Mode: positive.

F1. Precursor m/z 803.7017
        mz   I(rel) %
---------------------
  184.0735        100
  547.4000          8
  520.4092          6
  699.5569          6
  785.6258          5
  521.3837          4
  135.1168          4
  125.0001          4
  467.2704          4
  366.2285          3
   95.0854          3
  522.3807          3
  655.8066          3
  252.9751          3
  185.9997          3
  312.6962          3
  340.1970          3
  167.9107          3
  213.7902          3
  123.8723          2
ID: C46H96N2O6P+; most likely C46H95N2O6P as [M+H]+. No structure assigned. Confidence 0.96. RT 9.6 min. CE 35.

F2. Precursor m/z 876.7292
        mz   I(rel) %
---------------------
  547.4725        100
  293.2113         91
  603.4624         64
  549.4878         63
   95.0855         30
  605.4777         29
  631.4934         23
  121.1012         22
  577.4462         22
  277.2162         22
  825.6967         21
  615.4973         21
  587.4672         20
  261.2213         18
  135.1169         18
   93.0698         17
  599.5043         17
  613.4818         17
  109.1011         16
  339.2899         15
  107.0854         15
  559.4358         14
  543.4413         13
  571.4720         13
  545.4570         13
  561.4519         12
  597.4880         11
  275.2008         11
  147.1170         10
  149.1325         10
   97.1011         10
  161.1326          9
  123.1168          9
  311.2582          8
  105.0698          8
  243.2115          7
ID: Tentative composition C53H98NO8+. RT 9.7 min. CE 35.

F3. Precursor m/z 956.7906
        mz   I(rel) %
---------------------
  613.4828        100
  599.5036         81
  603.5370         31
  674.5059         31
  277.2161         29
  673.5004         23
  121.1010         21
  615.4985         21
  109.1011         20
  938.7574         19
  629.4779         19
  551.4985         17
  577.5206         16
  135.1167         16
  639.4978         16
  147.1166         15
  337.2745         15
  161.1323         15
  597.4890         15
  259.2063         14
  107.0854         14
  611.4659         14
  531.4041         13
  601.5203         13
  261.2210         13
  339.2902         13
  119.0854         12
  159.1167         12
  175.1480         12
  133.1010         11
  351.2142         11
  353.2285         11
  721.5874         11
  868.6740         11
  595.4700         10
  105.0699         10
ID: Ion formula C59H106NO8+; adduct and structure open. Confidence 0.92. RT 9.6 min. CE 35.

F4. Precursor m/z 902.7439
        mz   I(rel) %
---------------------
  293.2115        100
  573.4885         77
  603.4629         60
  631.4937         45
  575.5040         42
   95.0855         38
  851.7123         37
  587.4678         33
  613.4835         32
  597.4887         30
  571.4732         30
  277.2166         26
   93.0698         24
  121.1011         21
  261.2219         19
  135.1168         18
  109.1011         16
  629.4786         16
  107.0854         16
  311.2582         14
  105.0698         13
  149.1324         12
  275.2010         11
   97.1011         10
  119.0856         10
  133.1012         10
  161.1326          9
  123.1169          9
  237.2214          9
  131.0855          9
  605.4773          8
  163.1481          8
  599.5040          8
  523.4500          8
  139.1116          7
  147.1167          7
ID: C55H100NO8+; most likely C55H96O8 as [M+NH4]+. No structure assigned. Confidence 0.96. RT 9.5 min. CE 35.

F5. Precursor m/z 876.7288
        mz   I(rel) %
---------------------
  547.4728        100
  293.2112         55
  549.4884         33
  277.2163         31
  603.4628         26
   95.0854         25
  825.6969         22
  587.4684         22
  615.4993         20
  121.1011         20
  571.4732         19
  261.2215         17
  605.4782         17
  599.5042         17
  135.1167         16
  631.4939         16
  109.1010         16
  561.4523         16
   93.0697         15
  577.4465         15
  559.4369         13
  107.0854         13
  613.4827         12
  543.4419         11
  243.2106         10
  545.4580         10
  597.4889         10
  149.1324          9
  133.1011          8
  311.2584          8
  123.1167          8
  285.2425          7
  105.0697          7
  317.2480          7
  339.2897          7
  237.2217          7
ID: Tentative composition C53H98NO8+. RT 9.6 min. CE 35.

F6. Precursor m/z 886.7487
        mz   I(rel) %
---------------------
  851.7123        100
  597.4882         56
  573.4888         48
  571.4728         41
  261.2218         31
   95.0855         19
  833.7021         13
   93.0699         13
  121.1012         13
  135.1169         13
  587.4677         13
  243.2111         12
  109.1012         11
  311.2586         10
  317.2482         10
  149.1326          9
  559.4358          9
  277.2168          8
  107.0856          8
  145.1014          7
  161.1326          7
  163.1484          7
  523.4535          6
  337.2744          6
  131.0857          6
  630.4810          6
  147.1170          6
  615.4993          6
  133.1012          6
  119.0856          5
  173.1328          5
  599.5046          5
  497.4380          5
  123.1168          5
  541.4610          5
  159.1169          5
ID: C55H100NO7+; most likely C55H96O7 as [M+NH4]+. No structure assigned. Confidence 0.94. RT 9.7 min. CE 35.

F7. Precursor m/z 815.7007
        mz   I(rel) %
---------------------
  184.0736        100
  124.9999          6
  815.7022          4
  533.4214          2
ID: [M+H]+ of SM 42:1;O2, C47H95N2O6P (rule-based lipid annotation). RT 9.6 min. CE 35.

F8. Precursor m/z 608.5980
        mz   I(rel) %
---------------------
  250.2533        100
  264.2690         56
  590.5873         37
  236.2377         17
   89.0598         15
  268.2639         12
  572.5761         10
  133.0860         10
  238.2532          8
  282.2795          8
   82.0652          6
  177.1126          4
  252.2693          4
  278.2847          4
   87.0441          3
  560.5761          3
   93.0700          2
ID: Lipid: Cer 39:1;O2 (C39H77NO3, [M+H]+). Sum composition; the individual chains are not resolved. RT 9.6 min. CE 35.

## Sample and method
Source: Homo sapiens
Mass spectrometer: Obitrap ID-X Tribrid
Study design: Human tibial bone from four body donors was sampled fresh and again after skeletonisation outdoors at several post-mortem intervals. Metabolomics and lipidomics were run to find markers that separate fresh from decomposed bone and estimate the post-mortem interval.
Time: 2-10 days (fresh, pre-placement)
Decomposition stage: Fresh
Clinical group: deceased body donor
Material: tibial bone
Method: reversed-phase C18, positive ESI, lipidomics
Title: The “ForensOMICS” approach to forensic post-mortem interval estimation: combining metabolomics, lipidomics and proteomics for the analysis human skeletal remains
